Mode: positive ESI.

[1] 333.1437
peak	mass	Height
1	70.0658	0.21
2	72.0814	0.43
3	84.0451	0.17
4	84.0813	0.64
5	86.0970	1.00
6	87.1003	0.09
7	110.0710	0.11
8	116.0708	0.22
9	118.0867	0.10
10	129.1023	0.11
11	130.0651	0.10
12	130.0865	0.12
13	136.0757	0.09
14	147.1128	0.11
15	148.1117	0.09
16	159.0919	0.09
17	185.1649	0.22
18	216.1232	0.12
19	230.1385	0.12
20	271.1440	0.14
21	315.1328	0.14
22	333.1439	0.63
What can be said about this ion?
Best ion formula, uncertain: C17H21N2O5+. This ion alone may not settle the call. Observed at 0.7 min.
Fragment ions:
  m/z 333.1439 C17H21N2O5+ precursor
  m/z 271.1440 C16H19N2O2+ (loss of CH2O3)
  m/z 159.0919 C10H11N2+
  m/z 148.1117 C10H14N+
  m/z 147.1128 C6H15N2O2+
  m/z 136.0757 C8H10NO+
  m/z 130.0865 C6H12NO2+
  m/z 130.0651 C9H8N+
  m/z 129.1023 C6H13N2O+
  m/z 118.0867 C5H12NO2+
  m/z 116.0708 C5H10NO2+
  m/z 86.0970 C5H12N+
  m/z 84.0813 C5H10N+
  m/z 84.0451 C4H6NO+
  m/z 72.0814 C4H10N+
  m/z 70.0658 C4H8N+

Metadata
Sample origin: Rattus norvegicus
Mass spectrometer: Q Exactive
Latitude and longitude as deposited: 42.06 N, 87.67 W
Extract: methanol-water methanol-water (1:1)
Material: feces
Time: time point 1
Method: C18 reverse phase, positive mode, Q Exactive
Treatment: prebiotic diet (GOS and polydextrose)
Strain: Sprague Dawley
Data set: ONR Primary - Stool and Plasma
